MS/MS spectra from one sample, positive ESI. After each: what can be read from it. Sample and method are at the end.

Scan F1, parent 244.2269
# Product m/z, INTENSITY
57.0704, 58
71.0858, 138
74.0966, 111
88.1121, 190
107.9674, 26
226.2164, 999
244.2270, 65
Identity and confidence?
Ion formula C14H30NO2+; adduct and structure open. (p = 1.00). Observed at 4.5 min.
Annotated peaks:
m/z 57.0704 C4H9+
m/z 71.0858 C5H11+
m/z 74.0966 C4H12N+
m/z 88.1121 C5H14N+
m/z 226.2164 C14H28NO+ loss of H2O
m/z 244.2270 precursor

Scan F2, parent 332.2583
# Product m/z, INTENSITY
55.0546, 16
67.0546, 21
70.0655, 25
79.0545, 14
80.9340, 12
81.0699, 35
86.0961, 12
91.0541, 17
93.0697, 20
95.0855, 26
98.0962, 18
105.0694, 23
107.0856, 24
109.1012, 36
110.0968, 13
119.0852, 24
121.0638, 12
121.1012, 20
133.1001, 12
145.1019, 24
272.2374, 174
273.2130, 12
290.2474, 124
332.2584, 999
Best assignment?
Ion formula C21H34NO2+; adduct and structure open. (p = 0.99). Observed at 4.5 min.
Annotated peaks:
m/z 55.0546 C4H7+
m/z 67.0546 C5H7+
m/z 70.0655 C4H8N+
m/z 79.0545 C6H7+
m/z 81.0699 C6H9+
m/z 86.0961 C5H12N+
m/z 91.0541 C7H7+
m/z 93.0697 C7H9+
m/z 95.0855 C7H11+
m/z 98.0962 C6H12N+
m/z 105.0694 C8H9+
m/z 107.0856 C8H11+
m/z 109.1012 C8H13+
m/z 110.0968 C7H12N+
m/z 119.0852 C9H11+
m/z 121.0638 C8H9O+
m/z 121.1012 C9H13+
m/z 145.1019 C11H13+
m/z 272.2374 C19H30N+ loss of C2H4O2
m/z 290.2474 C19H32NO+ loss of C2H2O
m/z 332.2584 precursor

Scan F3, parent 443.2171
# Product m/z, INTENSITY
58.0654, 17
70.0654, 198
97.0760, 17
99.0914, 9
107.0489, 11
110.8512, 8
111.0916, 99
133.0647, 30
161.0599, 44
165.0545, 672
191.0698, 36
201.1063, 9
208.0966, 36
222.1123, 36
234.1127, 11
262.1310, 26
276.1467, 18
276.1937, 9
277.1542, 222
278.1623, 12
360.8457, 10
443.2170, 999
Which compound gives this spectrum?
Ion formula C24H31N2O6+; adduct and structure open. Class: Benzodioxoles. (p = 0.99). Observed at 4.6 min.
Annotated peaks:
m/z 70.0654 C4H8N+
m/z 111.0916 C6H11N2+
m/z 133.0647 C9H9O+
m/z 161.0599 C10H9O2+
m/z 165.0545 C9H9O3+
m/z 191.0698 C11H11O3+
m/z 208.0966 C11H14NO3+
m/z 222.1123 C12H16NO3+
m/z 277.1542 C15H21N2O3+
m/z 443.2170 precursor

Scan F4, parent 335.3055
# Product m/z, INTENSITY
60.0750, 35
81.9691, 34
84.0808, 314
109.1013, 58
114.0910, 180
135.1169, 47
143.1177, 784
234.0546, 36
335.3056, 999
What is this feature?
Best ion formula, uncertain: C21H39N2O+. (p = 0.70). Observed at 4.6 min.
Possible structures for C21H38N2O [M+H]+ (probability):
11% CC(=O)N(CCCN(C)C)CC1CC=C(CCC=C(C)C)CC1C
89% not listed
Annotated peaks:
m/z 84.0808 C5H10N+
m/z 109.1013 C8H13+
m/z 114.0910 C6H12NO+
m/z 135.1169 C10H15+
m/z 143.1177 C7H15N2O+
m/z 335.3056 precursor

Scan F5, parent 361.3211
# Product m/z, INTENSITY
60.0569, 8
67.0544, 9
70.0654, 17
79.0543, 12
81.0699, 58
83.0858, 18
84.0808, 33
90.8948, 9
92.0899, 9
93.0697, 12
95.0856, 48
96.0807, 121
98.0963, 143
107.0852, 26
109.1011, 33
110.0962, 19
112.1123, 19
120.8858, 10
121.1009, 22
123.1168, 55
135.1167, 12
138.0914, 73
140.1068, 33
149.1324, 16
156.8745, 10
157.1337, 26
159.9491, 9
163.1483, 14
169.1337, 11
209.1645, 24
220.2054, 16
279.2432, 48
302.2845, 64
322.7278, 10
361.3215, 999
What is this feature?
Ion formula C23H41N2O+; adduct and structure open. (p = 0.91). Observed at 4.6 min.
Annotated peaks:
m/z 67.0544 C5H7+
m/z 70.0654 C4H8N+
m/z 79.0543 C6H7+
m/z 81.0699 C6H9+
m/z 83.0858 C6H11+
m/z 84.0808 C5H10N+
m/z 93.0697 C7H9+
m/z 95.0856 C7H11+
m/z 96.0807 C6H10N+
m/z 98.0963 C6H12N+
m/z 107.0852 C8H11+
m/z 109.1011 C8H13+
m/z 110.0962 C7H12N+
m/z 112.1123 C7H14N+
m/z 121.1009 C9H13+
m/z 123.1168 C9H15+
m/z 135.1167 C10H15+
m/z 138.0914 C8H12NO+
m/z 140.1068 C8H14NO+
m/z 149.1324 C11H17+
m/z 157.1337 C8H17N2O+
m/z 163.1483 C12H19+
m/z 169.1337 C9H17N2O+
m/z 209.1645 C12H21N2O+
m/z 220.2054 C15H26N+
m/z 279.2432 C17H31N2O+ loss of C6H10
m/z 302.2845 C21H36N+ loss of C2H5NO
m/z 361.3215 precursor

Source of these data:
Source given for the study: environmental samples
Acquired on: Q Exactive
Study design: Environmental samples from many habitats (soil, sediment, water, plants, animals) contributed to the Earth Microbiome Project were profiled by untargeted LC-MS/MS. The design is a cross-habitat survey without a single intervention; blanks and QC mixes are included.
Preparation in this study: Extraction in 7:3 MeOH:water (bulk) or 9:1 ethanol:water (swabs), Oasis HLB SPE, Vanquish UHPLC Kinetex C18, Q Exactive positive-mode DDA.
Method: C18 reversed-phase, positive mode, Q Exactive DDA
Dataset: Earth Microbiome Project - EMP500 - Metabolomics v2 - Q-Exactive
